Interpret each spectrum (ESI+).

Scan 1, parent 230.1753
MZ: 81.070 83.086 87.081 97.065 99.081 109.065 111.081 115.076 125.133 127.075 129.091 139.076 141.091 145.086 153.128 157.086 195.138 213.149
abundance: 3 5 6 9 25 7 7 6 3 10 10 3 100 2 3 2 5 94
assignment: - [C6H11+ (loss of C6H13NO3)] [C5H11O+ (loss of C7H13NO2)] [C6H9O+ (loss of C6H15NO2)] [C6H11O+ (loss of C6H13NO2)] [C7H9O+ (loss of C5H15NO2)] [C7H11O+ (loss of C5H13NO2)] [C6H11O2+ (loss of C6H13NO)] - [C7H11O2+ (loss of C5H13NO)] [C7H13O2+ (loss of C5H11NO)] - [C8H13O2+ (loss of C4H11NO)] - - - [C12H19O2+ (loss of H2O + NH3)] [C12H21O3+ (loss of NH3)]
-> C12H24NO3+; most likely C12H20O3 as [M+NH4]+. No structure assigned. Eluted at 516 s.

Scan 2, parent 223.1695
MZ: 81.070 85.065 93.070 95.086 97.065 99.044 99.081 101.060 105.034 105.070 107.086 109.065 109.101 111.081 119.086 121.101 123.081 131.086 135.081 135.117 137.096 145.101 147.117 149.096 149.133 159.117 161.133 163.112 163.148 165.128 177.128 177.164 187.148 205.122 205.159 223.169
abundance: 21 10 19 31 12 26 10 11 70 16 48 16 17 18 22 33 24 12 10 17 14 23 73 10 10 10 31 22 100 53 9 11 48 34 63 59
assignment: [C6H9+ (loss of C8H14O2)] [C5H9O+ (loss of C9H14O)] [C7H9+ (loss of C7H14O2)] [C7H11+ (loss of C7H12O2)] [C6H9O+ (loss of C8H14O)] [C5H7O2+ (loss of C9H16)] [C6H11O+ (loss of C8H12O)] [C5H9O2+ (loss of C9H14)] [C7H5O+ (loss of C7H18O)] [C8H9+ (loss of C6H14O2)] [C8H11+ (loss of C6H12O2)] [C7H9O+ (loss of C7H14O)] [C8H13+ (loss of C6H10O2)] [C7H11O+ (loss of C7H12O)] [C9H11+ (loss of C5H12O2)] [C9H13+ (loss of C5H10O2)] [C8H11O+ (loss of C6H12O)] - [C9H11O+ (loss of C5H12O)] [C10H15+ (loss of C4H8O2)] [C9H13O+ (loss of C5H10O)] [C11H13+ (loss of C3H10O2)] [C11H15+ (loss of C3H8O2)] [C10H13O+ (loss of C4H10O)] [C11H17+ (loss of C3H6O2)] [C12H15+ (loss of C2H8O2)] [C12H17+ (loss of C2H6O2)] [C11H15O+ (loss of C3H8O)] [C12H19+ (loss of C2H4O2)] [C11H17O+ (loss of C3H6O)] [C12H17O+ (loss of C2H6O)] [C13H21+ (loss of CH2O2)] [C14H19+ (loss of 2 H2O)] - [C14H21O+ (loss of H2O)] [precursor]
-> The ion is C14H23O2+. Eluted at 519 s.

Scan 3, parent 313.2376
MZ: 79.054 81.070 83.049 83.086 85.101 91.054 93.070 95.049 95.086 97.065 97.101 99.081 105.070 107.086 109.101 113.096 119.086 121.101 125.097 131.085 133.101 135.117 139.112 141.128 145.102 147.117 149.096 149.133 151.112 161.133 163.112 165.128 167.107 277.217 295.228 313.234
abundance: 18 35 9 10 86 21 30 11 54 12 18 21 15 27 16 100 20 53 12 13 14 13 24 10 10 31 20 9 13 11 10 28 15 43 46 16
assignment: [C6H7+] [C6H9+] [C5H7O+] [C6H11+] [C6H13+] [C7H7+] [C7H9+] [C6H7O+] [C7H11+] [C6H9O+] [C7H13+] [C6H11O+] [C8H9+] [C8H11+] [C8H13+] [C7H13O+] [C9H11+ (loss of C9H22O4)] [C9H13+ (loss of C9H20O4)] [C8H13O+ (loss of C10H20O3)] [C10H11+ (loss of C8H22O4)] [C10H13+ (loss of C8H20O4)] [C10H15+ (loss of C8H18O4)] [C9H15O+ (loss of C9H18O3)] [C9H17O+ (loss of C9H16O3)] [C11H13+ (loss of C7H20O4)] [C11H15+ (loss of C7H18O4)] [C10H13O+ (loss of C8H20O3)] [C11H17+ (loss of C7H16O4)] [C10H15O+ (loss of C8H18O3)] [C12H17+ (loss of C6H16O4)] [C11H15O+ (loss of C7H18O3)] [C11H17O+ (loss of C7H16O3)] [C10H15O2+ (loss of C8H18O2)] [C18H29O2+ (loss of 2 H2O)] [C18H31O3+ (loss of H2O)] [precursor]
-> The ion is C18H33O4+. Eluted at 521 s.

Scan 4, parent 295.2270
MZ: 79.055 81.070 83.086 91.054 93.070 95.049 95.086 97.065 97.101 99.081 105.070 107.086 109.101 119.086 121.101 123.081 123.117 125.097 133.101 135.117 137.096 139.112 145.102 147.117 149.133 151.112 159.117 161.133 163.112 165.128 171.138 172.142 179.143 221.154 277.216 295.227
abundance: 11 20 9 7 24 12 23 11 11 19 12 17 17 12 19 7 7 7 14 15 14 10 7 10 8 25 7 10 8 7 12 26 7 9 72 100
assignment: [C6H7+] [C6H9+] [C6H11+] [C7H7+] [C7H9+] [C6H7O+] [C7H11+] [C6H9O+ (loss of C12H22O2)] [C7H13+ (loss of C11H18O3)] [C6H11O+ (loss of C12H20O2)] [C8H9+ (loss of C10H22O3)] [C8H11+ (loss of C10H20O3)] [C8H13+ (loss of C10H18O3)] [C9H11+ (loss of C9H20O3)] [C9H13+ (loss of C9H18O3)] [C8H11O+ (loss of C10H20O2)] [C9H15+ (loss of C9H16O3)] [C8H13O+ (loss of C10H18O2)] [C10H13+ (loss of C8H18O3)] [C10H15+ (loss of C8H16O3)] [C9H13O+ (loss of C9H18O2)] [C9H15O+ (loss of C9H16O2)] [C11H13+ (loss of C7H18O3)] [C11H15+ (loss of C7H16O3)] [C11H17+ (loss of C7H14O3)] [C10H15O+ (loss of C8H16O2)] [C12H15+ (loss of C6H16O3)] [C12H17+ (loss of C6H14O3)] [C11H15O+ (loss of C7H16O2)] [C11H17O+ (loss of C7H14O2)] [C10H19O2+ (loss of C8H12O)] - [C12H19O+ (loss of C6H12O2)] [C14H21O2+ (loss of C4H10O)] [C18H29O2+ (loss of H2O)] [precursor]
-> The ion is C18H31O3+. Eluted at 521 s.

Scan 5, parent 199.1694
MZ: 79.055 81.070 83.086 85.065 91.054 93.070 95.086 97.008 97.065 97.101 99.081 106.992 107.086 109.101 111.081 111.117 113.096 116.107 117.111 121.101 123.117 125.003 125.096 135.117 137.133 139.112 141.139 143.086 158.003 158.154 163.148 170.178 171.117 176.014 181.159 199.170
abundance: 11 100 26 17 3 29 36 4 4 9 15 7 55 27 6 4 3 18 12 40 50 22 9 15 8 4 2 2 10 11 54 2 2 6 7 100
assignment: [C6H7+ (loss of C6H16O2)] [C6H9+ (loss of C6H14O2)] [C6H11+ (loss of C6H12O2)] [C5H9O+ (loss of C7H14O)] - [C7H9+ (loss of C5H14O2)] [C7H11+ (loss of C5H12O2)] - - [C7H13+ (loss of C5H10O2)] [C6H11O+ (loss of C6H12O)] - [C8H11+ (loss of C4H12O2)] [C8H13+ (loss of C4H10O2)] [C7H11O+ (loss of C5H12O)] [C8H15+ (loss of C4H8O2)] - - - [C9H13+ (loss of C3H10O2)] [C9H15+ (loss of C3H8O2)] - [C8H13O+ (loss of C4H10O)] [C10H15+ (loss of C2H8O2)] [C10H17+ (loss of C2H6O2)] [C9H15O+ (loss of C3H8O)] - - - - [C12H19+ (loss of 2 H2O)] - - - [C12H21O+ (loss of H2O)] [precursor]
-> The ion is C12H23O2+. Eluted at 523 s.

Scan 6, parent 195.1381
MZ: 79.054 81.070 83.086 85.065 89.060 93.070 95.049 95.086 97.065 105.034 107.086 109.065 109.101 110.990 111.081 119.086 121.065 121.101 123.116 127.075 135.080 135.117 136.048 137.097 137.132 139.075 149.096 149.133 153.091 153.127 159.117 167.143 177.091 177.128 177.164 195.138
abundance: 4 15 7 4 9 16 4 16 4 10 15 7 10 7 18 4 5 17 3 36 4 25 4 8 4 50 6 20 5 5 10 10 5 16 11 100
assignment: [C6H7+ (loss of C6H12O2)] [C6H9+ (loss of C6H10O2)] [C6H11+ (loss of C6H8O2)] [C5H9O+ (loss of C7H10O)] - [C7H9+ (loss of C5H10O2)] [C6H7O+ (loss of C6H12O)] [C7H11+ (loss of C5H8O2)] [C6H9O+ (loss of C6H10O)] [C7H5O+ (loss of C5H14O)] [C8H11+ (loss of C4H8O2)] [C7H9O+ (loss of C5H10O)] [C8H13+ (loss of C4H6O2)] - [C7H11O+ (loss of C5H8O)] [C9H11+ (loss of C3H8O2)] [C8H9O+ (loss of C4H10O)] [C9H13+ (loss of C3H6O2)] [C9H15+ (loss of C3H4O2)] [C7H11O2+ (loss of C5H8)] [C9H11O+ (loss of C3H8O)] [C10H15+ (loss of C2H4O2)] - [C9H13O+ (loss of C3H6O)] [C10H17+ (loss of C2H2O2)] [C8H11O2+ (loss of C4H8)] [C10H13O+ (loss of C2H6O)] [C11H17+ (loss of CH2O2)] [C9H13O2+ (loss of C3H6)] [C10H17O+ (loss of C2H2O)] [C12H15+ (loss of 2 H2O)] [C11H19O+ (loss of CO)] - [C12H17O+ (loss of H2O)] - [precursor]
-> The ion is C12H19O2+. Eluted at 523 s.

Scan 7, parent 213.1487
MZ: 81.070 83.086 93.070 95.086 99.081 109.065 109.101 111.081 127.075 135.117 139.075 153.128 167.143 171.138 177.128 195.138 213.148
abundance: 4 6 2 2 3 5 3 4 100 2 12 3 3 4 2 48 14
assignment: [C6H9+ (loss of C6H12O3)] [C6H11+ (loss of C6H10O3)] - - - [C7H9O+ (loss of C5H12O2)] - - [C7H11O2+ (loss of C5H10O)] - [C8H11O2+ (loss of C4H10O)] - - - - [C12H19O2+ (loss of H2O)] [precursor]
-> The ion is C12H21O3+. Eluted at 528 s.

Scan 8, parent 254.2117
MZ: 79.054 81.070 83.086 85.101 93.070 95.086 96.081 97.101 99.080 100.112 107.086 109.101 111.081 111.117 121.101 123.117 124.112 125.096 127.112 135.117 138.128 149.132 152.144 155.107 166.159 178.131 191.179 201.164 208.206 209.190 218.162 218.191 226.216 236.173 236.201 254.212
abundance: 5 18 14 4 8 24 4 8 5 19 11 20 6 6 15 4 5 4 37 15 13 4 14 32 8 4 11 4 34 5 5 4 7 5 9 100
assignment: [C6H7+ (loss of C9H21NO2)] [C6H9+ (loss of C9H19NO2)] [C6H11+ (loss of C9H17NO2)] [C6H13+ (loss of C9H15NO2)] [C7H9+ (loss of C8H19NO2)] [C7H11+ (loss of C8H17NO2)] [C6H10N+ (loss of C9H18O2)] [C7H13+ (loss of C8H15NO2)] [C6H11O+ (loss of C9H17NO)] [C6H14N+ (loss of C9H14O2)] [C8H11+ (loss of C7H17NO2)] [C8H13+ (loss of C7H15NO2)] [C7H11O+ (loss of C8H17NO)] [C8H15+ (loss of C7H13NO2)] [C9H13+ (loss of C6H15NO2)] [C9H15+ (loss of C6H13NO2)] [C8H14N+ (loss of C7H14O2)] [C8H13O+ (loss of C7H15NO)] [C8H15O+ (loss of C7H13NO)] [C10H15+ (loss of C5H13NO2)] [C9H16N+ (loss of C6H12O2)] [C11H17+ (loss of C4H11NO2)] [C10H18N+ (loss of C5H10O2)] [C9H15O2+ (loss of C6H13N)] [C11H20N+ (loss of C4H8O2)] - [C14H23+ (loss of CH5NO2)] [C15H21+ (loss of 2 H2O + NH3)] [C14H26N+ (loss of CH2O2)] [C14H25O+ (loss of CH3NO)] - [C15H24N+ (loss of 2 H2O)] [C14H28NO+ (loss of CO)] - [C15H26NO+ (loss of H2O)] [precursor]
-> Best ion formula, uncertain: C15H28NO2+. Eluted at 530 s.

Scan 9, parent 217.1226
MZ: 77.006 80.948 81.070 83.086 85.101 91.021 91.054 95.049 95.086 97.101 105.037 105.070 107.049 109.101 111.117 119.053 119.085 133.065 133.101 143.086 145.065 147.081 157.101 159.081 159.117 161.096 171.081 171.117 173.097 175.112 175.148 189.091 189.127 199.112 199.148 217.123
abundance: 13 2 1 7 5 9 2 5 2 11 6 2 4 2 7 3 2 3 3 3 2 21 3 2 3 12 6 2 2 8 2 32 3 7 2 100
assignment: - - [C6H9+ (loss of C8H8O2)] [C6H11+ (loss of C8H6O2)] [C6H13+ (loss of C8H4O2)] - [C7H7+ (loss of C7H10O2)] [C6H7O+ (loss of C8H10O)] [C7H11+ (loss of C7H6O2)] [C7H13+ (loss of C7H4O2)] - [C8H9+ (loss of C6H8O2)] [C7H7O+ (loss of C7H10O)] [C8H13+ (loss of C6H4O2)] - - [C9H11+ (loss of C5H6O2)] [C9H9O+ (loss of C5H8O)] [C10H13+ (loss of C4H4O2)] [C11H11+ (loss of C3H6O2)] [C10H9O+ (loss of C4H8O)] [C10H11O+ (loss of C4H6O)] [C12H13+ (loss of C2H4O2)] [C11H11O+ (loss of C3H6O)] [C12H15+ (loss of C2H2O2)] [C11H13O+ (loss of C3H4O)] [C12H11O+ (loss of C2H6O)] [C13H15+ (loss of CH2O2)] [C12H13O+ (loss of C2H4O)] [C12H15O+ (loss of C2H2O)] - [C12H13O2+ (loss of C2H4)] [C13H17O+ (loss of CO)] [C14H15O+ (loss of H2O)] - [precursor]
-> The ion is C14H17O2+. Eluted at 530 s.

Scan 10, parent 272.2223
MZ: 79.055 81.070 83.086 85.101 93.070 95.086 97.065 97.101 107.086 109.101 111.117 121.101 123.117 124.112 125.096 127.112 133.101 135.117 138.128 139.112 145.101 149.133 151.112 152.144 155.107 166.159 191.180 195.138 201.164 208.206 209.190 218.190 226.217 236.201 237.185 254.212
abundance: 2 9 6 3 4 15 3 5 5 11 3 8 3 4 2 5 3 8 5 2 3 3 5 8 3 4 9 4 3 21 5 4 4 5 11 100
assignment: - [C6H9+ (loss of C9H21NO3)] [C6H11+ (loss of C9H19NO3)] - - [C7H11+ (loss of C8H19NO3)] - [C7H13+ (loss of C8H17NO3)] [C8H11+ (loss of C7H19NO3)] [C8H13+ (loss of C7H17NO3)] - [C9H13+ (loss of C6H17NO3)] - - - [C8H15O+ (loss of C7H15NO2)] - [C10H15+ (loss of C5H15NO3)] [C9H16N+ (loss of C6H14O3)] - - - - [C10H18N+ (loss of C5H12O3)] - [C11H20N+ (loss of C4H10O3)] [C14H23+ (loss of CH7NO3)] - - [C14H26N+ (loss of CH2O2 + H2O)] [C14H25O+ (loss of CH5NO2)] - [C14H28NO+ (loss of CH2O2)] [C15H26NO+ (loss of 2 H2O)] [C15H25O2+ (loss of H2O + NH3)] [C15H28NO2+ (loss of H2O)]
-> C15H30NO3+; most likely C15H29NO3 as [M+H]+. No structure assigned. Eluted at 531 s.
Ranked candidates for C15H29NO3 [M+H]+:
- 15-amino-15-oxopentadecanoic acid, NC(=O)CCCCCCCCCCCCCC(=O)O (in silico), p=0.16
- none of these, p=0.84

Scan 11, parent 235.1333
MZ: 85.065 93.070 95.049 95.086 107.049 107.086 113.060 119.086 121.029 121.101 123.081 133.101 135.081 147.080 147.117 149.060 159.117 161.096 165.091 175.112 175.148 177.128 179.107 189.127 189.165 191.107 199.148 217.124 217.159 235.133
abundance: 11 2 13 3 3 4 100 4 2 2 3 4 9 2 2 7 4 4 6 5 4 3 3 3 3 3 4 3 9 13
assignment: [C5H9O+ (loss of C9H10O2)] - [C6H7O+ (loss of C8H12O2)] - - - [C6H9O2+ (loss of C8H10O)] - - - - - [C9H11O+ (loss of C5H8O2)] - - [C9H9O2+ (loss of C5H10O)] - [C11H13O+ (loss of C3H6O2)] [C10H13O2+ (loss of C4H6O)] [C12H15O+ (loss of C2H4O2)] - - - - - - - - - [precursor]
-> The ion is C14H19O3+. Eluted at 536 s.

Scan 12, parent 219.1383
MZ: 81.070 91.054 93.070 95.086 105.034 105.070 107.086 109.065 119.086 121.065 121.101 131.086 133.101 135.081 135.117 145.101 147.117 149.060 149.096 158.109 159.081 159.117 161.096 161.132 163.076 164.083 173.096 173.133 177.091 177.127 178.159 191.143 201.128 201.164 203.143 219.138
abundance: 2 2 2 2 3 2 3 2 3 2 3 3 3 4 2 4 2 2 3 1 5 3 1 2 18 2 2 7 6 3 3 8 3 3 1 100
assignment: [C6H9+ (loss of C8H10O2)] [C7H7+ (loss of C7H12O2)] [C7H9+ (loss of C7H10O2)] [C7H11+ (loss of C7H8O2)] [C7H5O+ (loss of C7H14O)] [C8H9+ (loss of C6H10O2)] [C8H11+ (loss of C6H8O2)] [C7H9O+ (loss of C7H10O)] [C9H11+ (loss of C5H8O2)] [C8H9O+ (loss of C6H10O)] [C9H13+ (loss of C5H6O2)] [C10H11+ (loss of C4H8O2)] [C10H13+ (loss of C4H6O2)] [C9H11O+ (loss of C5H8O)] [C10H15+ (loss of C4H4O2)] [C11H13+ (loss of C3H6O2)] [C11H15+ (loss of C3H4O2)] [C9H9O2+ (loss of C5H10)] [C10H13O+ (loss of C4H6O)] - [C11H11O+ (loss of C3H8O)] [C12H15+ (loss of C2H4O2)] [C11H13O+ (loss of C3H6O)] [C12H17+ (loss of C2H2O2)] [C10H11O2+ (loss of C4H8)] - [C12H13O+ (loss of C2H6O)] [C13H17+ (loss of CH2O2)] [C11H13O2+ (loss of C3H6)] [C12H17O+ (loss of C2H2O)] - [C13H19O+ (loss of CO)] [C14H17O+ (loss of H2O)] - - [precursor]
-> The ion is C14H19O2+. Eluted at 536 s.

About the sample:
Source given for the study: environmental samples
Mass spectrometer: Q Exactive
Study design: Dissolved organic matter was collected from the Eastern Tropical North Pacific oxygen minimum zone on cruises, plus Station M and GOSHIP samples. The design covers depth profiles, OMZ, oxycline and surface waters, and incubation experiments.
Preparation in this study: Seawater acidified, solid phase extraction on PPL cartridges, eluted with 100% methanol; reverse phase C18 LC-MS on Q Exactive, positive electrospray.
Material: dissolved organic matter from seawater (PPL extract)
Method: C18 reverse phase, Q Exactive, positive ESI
Extract: solid phase extraction (PPL), methanol
Data set: Lab ETNP 2017 and 2018
